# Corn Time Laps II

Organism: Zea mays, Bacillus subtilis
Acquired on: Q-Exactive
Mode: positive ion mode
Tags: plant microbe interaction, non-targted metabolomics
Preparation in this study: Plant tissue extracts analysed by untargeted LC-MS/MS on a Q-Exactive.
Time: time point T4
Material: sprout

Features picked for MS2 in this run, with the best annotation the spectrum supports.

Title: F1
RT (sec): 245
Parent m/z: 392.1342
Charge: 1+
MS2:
Masse 271.096, Int. 100.0 C16H15O4+
Masse 229.086, Int. 92.9 C14H13O3+
Masse 225.091, Int. 23.6 C15H13O2+
Masse 149.023, Int. 17.0 C8H5O3+
END
Tentative composition C19H22NO8+. (p = 0.71)

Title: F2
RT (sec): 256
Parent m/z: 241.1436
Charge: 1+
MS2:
Masse 227.128, Int. 100.0 C12H19O4+ (CH2 lost)
Masse 163.112, Int. 67.1 C11H15O+ (C2H6O3 lost)
Masse 135.117, Int. 43.4 C10H15+
Masse 145.101, Int. 19.2 C11H13+ (C2H8O4 lost)
Masse 95.086, Int. 14.9 C7H11+
Masse 181.123, Int. 13.2 C11H17O2+ (C2H4O2 lost)
Masse 93.070, Int. 12.9 C7H9+
Masse 107.085, Int. 9.6 C8H11+
Masse 121.101, Int. 8.5 C9H13+
Masse 119.086, Int. 7.3 C9H11+
Masse 173.100, Int. 7.0
Masse 81.070, Int. 6.4 C6H9+
Masse 79.054, Int. 6.1 C6H7+
END
C13H21O4+; most likely C13H20O4 as [M+H]+. No structure assigned. (p = 0.99)

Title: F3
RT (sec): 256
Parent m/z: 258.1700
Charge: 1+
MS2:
Masse 227.128, Int. 100.0 C12H19O4+ (CH5N lost)
Masse 163.112, Int. 34.1 C11H15O+ (C2H9NO3 lost)
Masse 135.117, Int. 16.9 C10H15+
Masse 227.106, Int. 5.1
Masse 241.143, Int. 5.0 C13H21O4+ (NH3 lost)
Masse 145.101, Int. 4.8 C11H13+
Masse 104.107, Int. 4.7
Masse 181.122, Int. 4.6 C11H17O2+ (C2H7NO2 lost)
Masse 240.268, Int. 4.1
END
Composition C13H24NO4+; not identified further. (p = 1.00)

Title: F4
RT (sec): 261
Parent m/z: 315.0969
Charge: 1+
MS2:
Masse 297.086, Int. 100.0 C16H13N2O4+ (H2O lost)
Masse 150.055, Int. 93.1 C8H8NO2+
Masse 315.097, Int. 46.3 C16H15N2O5+ precursor
Masse 194.045, Int. 23.4 C9H8NO4+
Masse 166.050, Int. 19.5 C8H8NO3+
Masse 282.063, Int. 10.6 C15H10N2O4+•
Masse 217.061, Int. 7.9 C11H9N2O3+ (C5H6O2 lost)
Masse 95.050, Int. 4.4
END
C16H15N2O5+ fits the precursor and fragments; [M+H]+ of C16H14N2O5. Structure not assigned.

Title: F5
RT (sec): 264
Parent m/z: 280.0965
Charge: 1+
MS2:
Masse 236.107, Int. 100.0 C16H14NO+ (CO2 lost)
Masse 280.096, Int. 64.6 C17H14NO3+ precursor
Masse 252.102, Int. 36.7 C16H14NO2+ (CO lost)
Masse 238.086, Int. 16.4 C15H12NO2+ (C2H2O lost)
Masse 193.089, Int. 8.6
Masse 237.079, Int. 8.5
Masse 221.084, Int. 6.7
Masse 209.084, Int. 6.0
Masse 248.071, Int. 5.3 C16H10NO2+ (CH4O lost)
END
Tentative composition C17H14NO3+. (p = 0.69)

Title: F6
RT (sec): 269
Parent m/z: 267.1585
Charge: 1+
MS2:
Masse 137.060, Int. 100.0 C8H9O2+
Masse 249.148, Int. 28.6 C15H21O3+ (H2O lost)
Masse 267.158, Int. 28.4 C15H23O4+ precursor
Masse 107.085, Int. 17.4 C8H11+
Masse 213.127, Int. 13.1 C15H17O+ (3 H2O lost)
Masse 203.144, Int. 6.4 C14H19O+ (CH2O2 + H2O lost)
Masse 185.132, Int. 5.2 C14H17+ (CH6O4 lost)
Masse 81.070, Int. 5.1 C6H9+
Masse 175.148, Int. 4.4 C13H19+ (C2H4O4 lost)
Masse 111.044, Int. 4.3 C6H7O2+
END
Composition C15H23O4+; not identified further. (p = 1.00)

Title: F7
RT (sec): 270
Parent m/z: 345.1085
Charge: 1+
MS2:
Masse 180.065, Int. 100.0 C9H10NO3+
Masse 327.097, Int. 81.7 C17H15N2O5+ (H2O lost)
Masse 345.108, Int. 77.7 C17H17N2O6+ precursor
Masse 224.056, Int. 68.5 C10H10NO5+
Masse 166.050, Int. 13.1 C8H8NO3+
Masse 150.056, Int. 11.2 C8H8NO2+
Masse 165.042, Int. 6.8
Masse 312.073, Int. 4.9
END
C17H17N2O6+ fits the precursor and fragments; [M+H]+ of C17H16N2O6. Structure not assigned.

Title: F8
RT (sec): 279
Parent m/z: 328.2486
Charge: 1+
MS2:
Masse 93.070, Int. 100.0 C7H9+
Masse 109.101, Int. 96.0 C8H13+
Masse 79.054, Int. 82.6 C6H7+
Masse 133.101, Int. 79.2 C10H13+
Masse 81.070, Int. 76.7 C6H9+
Masse 107.086, Int. 75.0 C8H11+
Masse 121.101, Int. 66.7 C9H13+
Masse 119.086, Int. 63.2 C9H11+
Masse 275.200, Int. 58.4 C18H27O2+ (2 H2O + NH3 lost)
Masse 91.054, Int. 57.1 C7H7+
Masse 95.086, Int. 55.9 C7H11+
Masse 137.096, Int. 55.8 C9H13O+
Masse 105.070, Int. 54.4 C8H9+
Masse 173.117, Int. 45.9 C9H17O3+
END
Composition C18H34NO4+; not identified further. (p = 1.00)

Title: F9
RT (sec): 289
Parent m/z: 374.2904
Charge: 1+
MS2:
Masse 173.117, Int. 100.0 C9H17O3+
Masse 241.180, Int. 65.0 C14H25O3+
Masse 187.133, Int. 64.6 C10H19O3+
Masse 275.199, Int. 64.3
Masse 107.086, Int. 58.0 C8H11+
Masse 81.070, Int. 49.8 C6H9+
Masse 109.101, Int. 48.0 C8H13+
Masse 125.096, Int. 47.5 C8H13O+
Masse 177.128, Int. 45.8 C12H17O+
Masse 159.117, Int. 44.2 C12H15+
Masse 166.050, Int. 41.3
Masse 194.045, Int. 39.8
Masse 93.070, Int. 36.9 C7H9+
Masse 203.128, Int. 36.0 C10H19O4+
END
C20H40NO5+; most likely C20H36O5 as [M+NH4]+. No structure assigned. (p = 0.93)

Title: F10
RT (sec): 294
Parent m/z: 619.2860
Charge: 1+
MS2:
Masse 283.019, Int. 100.0 C6H13NaO9P+
Masse 337.274, Int. 26.7 C21H37O3+
Masse 619.284, Int. 14.5 C27H49NaO12P+ precursor
Masse 81.070, Int. 6.9 C6H9+
Masse 95.086, Int. 5.8 C7H11+
Masse 203.053, Int. 5.1 C6H12NaO6+
Masse 265.008, Int. 4.1 C6H11NaO8P+
END
Lipid LPI 18:2 (C27H49O12P, [M+Na]+); chains and positions are not fixed. (p = 0.92)

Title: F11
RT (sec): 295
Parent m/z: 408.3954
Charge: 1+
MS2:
Masse 320.295, Int. 100.0 C21H38NO+ (C4H12N2 lost)
Masse 391.369, Int. 42.7 C25H47N2O+ (NH3 lost)
Masse 408.395, Int. 32.7 C25H50N3O+ precursor
END
C25H50N3O+; most likely C25H49N3O as [M+H]+. No structure assigned. Class: Carboximidic acids and derivatives. (p = 0.99)

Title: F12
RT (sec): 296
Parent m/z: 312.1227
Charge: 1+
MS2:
Masse 238.086, Int. 100.0 C15H12NO2+ (C3H6O2 lost)
Masse 280.097, Int. 66.7 C17H14NO3+ (CH4O lost)
Masse 312.122, Int. 32.4 C18H18NO4+ precursor
Masse 224.201, Int. 6.6
END
Formula only (level 4): ion C18H18NO4+; adduct uncertain.

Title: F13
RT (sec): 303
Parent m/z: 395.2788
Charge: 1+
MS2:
Masse 395.279, Int. 100.0 C23H39O5+ precursor
Masse 303.231, Int. 52.9 C20H31O2+ (C3H8O3 lost)
Masse 179.143, Int. 39.8 C12H19O+
Masse 123.081, Int. 7.9 C8H11O+
Masse 205.159, Int. 7.0 C14H21O+
Masse 275.236, Int. 5.3
Masse 95.086, Int. 3.7 C7H11+
Masse 137.096, Int. 3.2 C9H13O+
Masse 81.070, Int. 3.1 C6H9+
Masse 109.065, Int. 3.0 C7H9O+
Masse 93.070, Int. 3.0 C7H9+
Masse 119.086, Int. 2.7 C9H11+
Masse 177.127, Int. 2.6 C12H17O+
Masse 107.085, Int. 2.5 C8H11+
END
Composition C23H39O5+; not identified further. (p = 0.94)

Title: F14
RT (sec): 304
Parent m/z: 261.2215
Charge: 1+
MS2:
Masse 261.221, Int. 100.0 C18H29O+ precursor
Masse 243.211, Int. 40.7 C18H27+ (H2O lost)
Masse 121.101, Int. 29.5 C9H13+
Masse 149.133, Int. 28.1 C11H17+
Masse 135.117, Int. 25.5 C10H15+
Masse 93.070, Int. 25.4 C7H9+
Masse 163.148, Int. 25.3 C12H19+ (C6H10O lost)
Masse 81.070, Int. 21.9 C6H9+
Masse 107.086, Int. 21.6 C8H11+
Masse 95.086, Int. 16.8 C7H11+
Masse 79.054, Int. 13.7 C6H7+
Masse 161.132, Int. 12.6 C12H17+
Masse 173.133, Int. 12.1 C13H17+ (C5H12O lost)
Masse 147.117, Int. 11.0 C11H15+
END
Composition C18H29O+; not identified further. Class: Fatty Acyls. (p = 1.00)

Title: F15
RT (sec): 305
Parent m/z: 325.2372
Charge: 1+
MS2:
Masse 87.081, Int. 100.0 C5H11O+
Masse 237.112, Int. 62.7
Masse 209.117, Int. 53.4 C12H17O3+
Masse 275.200, Int. 34.4 C18H27O2+ (CH6O2 lost)
Masse 81.070, Int. 25.6 C6H9+
Masse 293.211, Int. 23.4 C18H29O3+ (CH4O lost)
Masse 133.101, Int. 19.2 C10H13+
Masse 187.112, Int. 16.9
Masse 95.086, Int. 16.0 C7H11+
Masse 159.117, Int. 15.5 C12H15+
Masse 177.128, Int. 14.8 C12H17O+
Masse 269.139, Int. 14.5
Masse 135.117, Int. 14.0 C10H15+
Masse 241.142, Int. 14.0
END
Composition C19H33O4+; not identified further. (p = 0.99)

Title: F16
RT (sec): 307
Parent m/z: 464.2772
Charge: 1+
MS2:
Masse 335.258, Int. 100.0 C21H35O3+
Masse 81.070, Int. 19.1 C6H9+
Masse 95.086, Int. 17.4 C7H11+
Masse 169.026, Int. 15.7 C4H10O5P+
Masse 113.000, Int. 15.6 CH6O4P+
Masse 93.070, Int. 10.5 C7H9+
Masse 109.101, Int. 8.9 C8H13+
Masse 121.101, Int. 8.1 C9H13+
Masse 79.054, Int. 7.9 C6H7+
Masse 261.221, Int. 7.1 C18H29O+
Masse 107.086, Int. 6.3 C8H11+
Masse 135.117, Int. 5.3 C10H15+
Masse 123.117, Int. 4.6 C9H15+
END
C22H43NO7P+; most likely C22H39O7P as [M+NH4]+. No structure assigned. Class: Glycerophospholipids. (p = 0.98).
Structure candidates for C22H39O7P [M+NH4]+, most likely first: CCC=CCC=CCC=CCCCCCCCC(=O)OCC(O)COP(=O)(O)OC (in silico) 16% | CCC=CCC=CCC=CCCCCCCCC(=O)OC(CO)COP(=O)(O)OC (in silico) 3% | other 81%

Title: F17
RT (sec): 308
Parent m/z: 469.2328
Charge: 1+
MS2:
Masse 134.982, Int. 100.0 CH5NaO4P+
Masse 469.232, Int. 54.7 C22H39NaO7P+ precursor
Masse 335.258, Int. 34.8 C21H35O3+
Masse 357.240, Int. 14.7
Masse 95.086, Int. 13.5 C7H11+
Masse 81.070, Int. 13.0 C6H9+
Masse 93.070, Int. 10.0 C7H9+
Masse 109.101, Int. 6.8 C8H13+
Masse 79.054, Int. 5.9 C6H7+
Masse 107.086, Int. 5.8 C8H11+
Masse 121.101, Int. 5.7 C9H13+
Masse 91.054, Int. 4.6 C7H7+
END
C22H39NaO7P+; most likely C22H39O7P as [M+Na]+. No structure assigned. (p = 0.98)

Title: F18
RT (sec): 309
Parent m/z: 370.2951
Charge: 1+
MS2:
Masse 275.200, Int. 100.0 C18H27O2+ (C3H13NO2 lost)
Masse 116.107, Int. 99.7
Masse 280.263, Int. 82.2 C18H34NO+ (C3H6O3 lost)
Masse 307.226, Int. 63.7 C19H31O3+ (C2H9NO lost)
Masse 124.087, Int. 62.2
Masse 298.274, Int. 56.1 C18H36NO2+ (C3H4O2 lost)
Masse 81.070, Int. 54.9 C6H9+
Masse 109.101, Int. 50.5 C8H13+
Masse 95.086, Int. 47.3 C7H11+
Masse 133.101, Int. 38.0 C10H13+
Masse 151.112, Int. 36.3 C10H15O+
Masse 195.138, Int. 31.8 C12H19O2+
Masse 121.101, Int. 28.5 C9H13+
Masse 107.086, Int. 24.7 C8H11+
END
Composition C21H40NO4+; not identified further. (p = 0.97)

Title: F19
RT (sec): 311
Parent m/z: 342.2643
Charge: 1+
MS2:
Masse 81.070, Int. 100.0 C6H9+
Masse 275.200, Int. 92.6 C18H27O2+ (CH9NO2 lost)
Masse 135.117, Int. 71.8 C10H15+
Masse 133.101, Int. 69.9 C10H13+
Masse 95.086, Int. 59.5 C7H11+
Masse 107.086, Int. 58.2 C8H11+
Masse 93.070, Int. 57.2 C7H9+
Masse 147.117, Int. 55.0 C11H15+
Masse 119.085, Int. 53.8 C9H11+
Masse 105.070, Int. 50.2 C8H9+
Masse 121.101, Int. 44.8 C9H13+
Masse 109.101, Int. 44.3 C8H13+
Masse 159.117, Int. 39.6 C12H15+
Masse 91.054, Int. 39.1 C7H7+
END
C19H36NO4+; most likely C19H32O4 as [M+NH4]+. No structure assigned. (p = 0.99)

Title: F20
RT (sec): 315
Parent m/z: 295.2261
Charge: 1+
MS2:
Masse 179.143, Int. 100.0 C12H19O+
Masse 277.216, Int. 46.4 C18H29O2+ (H2O lost)
Masse 135.117, Int. 38.3 C10H15+
Masse 93.070, Int. 34.6 C7H9+
Masse 99.080, Int. 30.6 C6H11O+
Masse 81.070, Int. 29.0 C6H9+
Masse 107.086, Int. 27.0 C8H11+
Masse 121.101, Int. 26.4 C9H13+
Masse 95.086, Int. 26.1 C7H11+
Masse 105.070, Int. 21.6 C8H9+
Masse 79.054, Int. 19.3 C6H7+
Masse 151.112, Int. 19.2 C10H15O+
Masse 91.054, Int. 15.6 C7H7+
Masse 161.133, Int. 14.7 C12H17+
END
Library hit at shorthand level: FA 18:3;O | C18H30O3 | [M+H]+. Compound class: fatty acid.

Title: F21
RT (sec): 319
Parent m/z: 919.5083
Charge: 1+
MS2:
Masse 471.248, Int. 100.0 C22H41NaO7P+
Masse 134.982, Int. 64.6 CH5NaO4P+
Masse 337.274, Int. 31.0 C21H37O3+
Masse 359.256, Int. 9.6 C21H36NaO3+
Masse 81.070, Int. 6.4 C6H9+
Masse 95.086, Int. 5.7 C7H11+
END
Composition C44H82NaO14P2+; not identified further. (p = 0.91)

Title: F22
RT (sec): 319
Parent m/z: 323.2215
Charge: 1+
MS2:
Masse 291.195, Int. 100.0 C18H27O3+ (CH4O lost)
Masse 305.211, Int. 15.3 C19H29O3+ (H2O lost)
Masse 97.101, Int. 10.7 C7H13+
Masse 125.096, Int. 10.6 C8H13O+
Masse 223.133, Int. 9.5 C13H19O3+
Masse 273.184, Int. 6.8 C18H25O2+ (CH6O2 lost)
Masse 93.070, Int. 5.1 C7H9+
Masse 81.070, Int. 5.0 C6H9+
Masse 107.085, Int. 5.0 C8H11+
Masse 79.054, Int. 4.3 C6H7+
Masse 119.086, Int. 4.1 C9H11+
END
Composition C19H31O4+; not identified further. (p = 1.00)

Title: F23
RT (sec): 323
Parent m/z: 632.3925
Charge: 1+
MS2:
Masse 491.373, Int. 100.0 C30H51O5+
Masse 109.101, Int. 41.3 C8H13+
Masse 81.070, Int. 14.7 C6H9+
Masse 95.085, Int. 12.0 C7H11+
Masse 173.118, Int. 10.6 C9H17O3+
Masse 614.383, Int. 9.1 C32H57NO8P+ (H2O lost)
Masse 180.138, Int. 6.6 C11H18NO+
Masse 198.150, Int. 6.2 C11H20NO2+
Masse 352.151, Int. 5.7 C14H27NO7P+
Masse 119.086, Int. 5.0 C9H11+
Masse 123.117, Int. 4.5 C9H15+
Masse 93.070, Int. 4.5 C7H9+
Masse 155.107, Int. 4.3 C9H15O2+
END
Composition C32H59NO9P+; not identified further. Class: Glycerophospholipids. (p = 0.96)

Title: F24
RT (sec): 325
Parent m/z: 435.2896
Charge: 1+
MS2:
Masse 109.065, Int. 100.0 C7H9O+
Masse 150.092, Int. 40.9
Masse 151.095, Int. 16.6
Masse 151.075, Int. 11.5 C9H11O2+
Masse 119.086, Int. 5.7 C9H11+
Masse 133.101, Int. 5.0 C10H13+
Masse 135.080, Int. 4.9 C9H11O+
Masse 183.117, Int. 4.7 C14H15+
Masse 107.086, Int. 4.5 C8H11+
END
Composition C29H39O3+; not identified further. (p = 0.98)

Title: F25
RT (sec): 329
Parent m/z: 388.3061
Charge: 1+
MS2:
Masse 151.112, Int. 100.0 C10H15O+
Masse 133.101, Int. 77.1 C10H13+
Masse 215.164, Int. 70.3 C12H23O3+
Masse 183.138, Int. 39.5 C11H19O2+
Masse 201.149, Int. 31.1 C11H21O3+
Masse 93.070, Int. 29.6 C7H9+
Masse 307.226, Int. 29.4 C19H31O3+ (C2H11NO2 lost)
Masse 81.070, Int. 26.8 C6H9+
Masse 275.200, Int. 25.1 C18H27O2+
Masse 109.101, Int. 24.0 C8H13+
Masse 83.086, Int. 20.7 C6H11+
Masse 91.054, Int. 19.6 C7H7+
Masse 95.086, Int. 18.2 C7H11+
Masse 139.075, Int. 17.4 C8H11O2+
END
Composition C21H42NO5+; not identified further. (p = 0.93)

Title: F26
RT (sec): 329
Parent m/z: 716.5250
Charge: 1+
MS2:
Masse 575.504, Int. 100.0 C37H67O4+
Masse 81.070, Int. 22.8 C6H9+
Masse 95.086, Int. 21.6 C7H11+
Masse 109.101, Int. 12.5 C8H13+
Masse 83.086, Int. 8.4 C6H11+
Masse 123.117, Int. 7.5 C9H15+
Masse 85.101, Int. 6.9 C6H13+
Masse 97.101, Int. 5.4 C7H13+
Masse 93.070, Int. 4.9 C7H9+
Masse 146.982, Int. 4.8
Masse 533.384, Int. 4.6
Masse 121.101, Int. 4.4 C9H13+
Masse 306.279, Int. 4.1 C20H36NO+
END
Composition C39H75NO8P+; not identified further. Class: Glycerophospholipids. (p = 1.00)

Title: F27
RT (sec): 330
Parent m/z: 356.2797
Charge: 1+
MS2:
Masse 275.200, Int. 100.0 C18H27O2+ (C2H11NO2 lost)
Masse 307.226, Int. 69.6 C19H31O3+ (CH7NO lost)
Masse 81.070, Int. 40.3 C6H9+
Masse 83.086, Int. 22.9 C6H11+
Masse 109.065, Int. 22.6 C7H9O+
Masse 163.112, Int. 22.1 C11H15O+
Masse 95.086, Int. 20.1 C7H11+
Masse 147.117, Int. 19.7 C11H15+
Masse 133.101, Int. 18.8 C10H13+
Masse 105.070, Int. 16.2 C8H9+
Masse 119.086, Int. 16.2 C9H11+
Masse 121.101, Int. 15.4 C9H13+
Masse 93.070, Int. 15.4 C7H9+
Masse 145.101, Int. 14.8 C11H13+
END
Composition C20H38NO4+; not identified further. (p = 0.93)

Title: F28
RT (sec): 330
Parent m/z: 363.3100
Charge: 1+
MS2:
Masse 89.060, Int. 100.0
Masse 133.086, Int. 36.8
Masse 90.977, Int. 27.6
Masse 85.101, Int. 20.4 C6H13+
Masse 195.123, Int. 19.5 C8H19O5+
Masse 158.964, Int. 17.5
Masse 177.112, Int. 7.9
Masse 317.246, Int. 5.8
END
Composition C20H43O5+; not identified further. Class: Organooxygen compounds. (p = 1.00)

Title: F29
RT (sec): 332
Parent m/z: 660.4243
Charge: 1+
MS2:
Masse 519.404, Int. 100.0 C32H55O5+
Masse 81.070, Int. 28.2 C6H9+
Masse 95.086, Int. 23.7 C7H11+
Masse 120.966, Int. 10.2
Masse 164.009, Int. 9.4
Masse 147.117, Int. 7.7 C11H15+
Masse 208.170, Int. 7.5 C13H22NO+
Masse 642.415, Int. 7.3 C34H61NO8P+ (H2O lost)
Masse 660.424, Int. 6.3 C34H63NO9P+ precursor
Masse 109.101, Int. 6.2 C8H13+
Masse 226.180, Int. 5.7 C13H24NO2+
Masse 123.117, Int. 5.3 C9H15+
Masse 85.065, Int. 5.2 C5H9O+
Masse 617.380, Int. 5.2 C32H58O9P+ (C2H5N lost)
END
Composition C34H63NO9P+; not identified further. Class: Glycerophospholipids. (p = 0.92)

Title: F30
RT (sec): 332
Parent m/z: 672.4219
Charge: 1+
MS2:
Masse 489.355, Int. 100.0 C28H50NaO5+
Masse 613.348, Int. 66.8 C30H55NaO9P+ (C3H9N lost)
Masse 146.982, Int. 34.7 C2H5NaO4P+
Masse 86.097, Int. 32.9 C5H12N+
Masse 672.422, Int. 25.5 C33H64NNaO9P+ precursor
Masse 109.101, Int. 9.7 C8H13+
END
Lipid PC 25:1;O (C33H64NO9P, [M+Na]+); chains and positions are not fixed. (p = 0.94)
